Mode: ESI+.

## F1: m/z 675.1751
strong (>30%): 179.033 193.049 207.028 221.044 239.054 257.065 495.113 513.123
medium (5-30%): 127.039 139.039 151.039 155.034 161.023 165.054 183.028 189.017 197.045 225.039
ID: Best ion formula, uncertain: C28H35O19+. Another ion of the same compound would help confirm this. (p = 0.76). Retention 3.8 min.

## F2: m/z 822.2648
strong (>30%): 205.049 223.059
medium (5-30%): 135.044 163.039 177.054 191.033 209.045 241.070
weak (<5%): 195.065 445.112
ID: C34H48NO22+; most likely C34H44O22 as [M+NH4]+. No structure assigned. (p = 0.97). Retention 3.8 min.

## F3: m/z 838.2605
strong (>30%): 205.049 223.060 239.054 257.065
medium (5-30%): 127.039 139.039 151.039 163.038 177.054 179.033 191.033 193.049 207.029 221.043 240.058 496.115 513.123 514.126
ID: Peaks explained: 257.065 C11H13O7+, 223.060 C11H11O5+, 205.049 C11H9O4+. The ion is C34H48NO23+. (p = 0.99). Retention 3.8 min.

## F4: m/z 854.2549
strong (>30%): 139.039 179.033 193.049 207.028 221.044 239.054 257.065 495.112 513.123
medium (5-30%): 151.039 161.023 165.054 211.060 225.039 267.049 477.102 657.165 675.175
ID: Fragment formulas: 257.065 C11H13O7+, 239.054 C11H11O6+. C34H48NO24+; most likely C34H44O24 as [M+NH4]+. No structure assigned. Likely class: Organooxygen compounds. (p = 0.98). Retention 3.8 min.
Possible structures for C34H44O24 [M+NH4]+ (probability): COC(=O)C1=COC(OC2OC(CO)C(O)C(O)C2O)C2C1C1OC1C2(O)C(O)OC=C1C2OC2C2(O)C(C(=O)OC)=COC(OC3OC(CO)C(O)C(O)C3O)C12 (in silico) (11%); not listed (89%)

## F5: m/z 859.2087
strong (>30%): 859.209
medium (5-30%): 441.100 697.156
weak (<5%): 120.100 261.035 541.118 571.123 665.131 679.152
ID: The ion is C34H44NaO24+. Another ion of the same compound would help confirm this. (p = 0.96). Retention 3.8 min.

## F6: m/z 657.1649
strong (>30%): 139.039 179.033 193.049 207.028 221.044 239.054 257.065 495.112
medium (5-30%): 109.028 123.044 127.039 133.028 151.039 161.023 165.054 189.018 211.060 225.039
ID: Main product ions: 257.065 C11H13O7+, 239.054 C11H11O6+, 221.044 C11H9O5+, 139.039 C7H7O3+. Best ion formula, uncertain: C28H33O18+. (p = 0.81). Retention 3.8 min.

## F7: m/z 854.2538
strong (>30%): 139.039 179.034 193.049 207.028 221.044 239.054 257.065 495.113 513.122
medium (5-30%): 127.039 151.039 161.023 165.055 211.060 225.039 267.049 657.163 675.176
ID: C34H48NO24+; most likely C34H44O24 as [M+NH4]+. No structure assigned. Likely class: Organooxygen compounds. (p = 0.98). Retention 3.8 min.
Possible structures for C34H44O24 [M+NH4]+ (probability): COC(=O)C1=COC(OC2OC(CO)C(O)C(O)C2O)C2C1C1OC1C2(O)C(O)OC=C1C2OC2C2(O)C(C(=O)OC)=COC(OC3OC(CO)C(O)C(O)C3O)C12 (in silico) (11%); not listed (89%)

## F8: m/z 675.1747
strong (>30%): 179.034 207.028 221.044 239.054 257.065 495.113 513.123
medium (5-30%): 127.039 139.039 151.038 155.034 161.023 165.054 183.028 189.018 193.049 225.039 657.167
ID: Best ion formula, uncertain: C28H35O19+. Another ion of the same compound would help confirm this. (p = 0.70). Retention 3.8 min.

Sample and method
Organism: Pentas
Acquired on: Orbitrap Fusion
Sample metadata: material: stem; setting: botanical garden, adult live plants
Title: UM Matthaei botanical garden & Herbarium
Tags: Plant peptides
MassIVE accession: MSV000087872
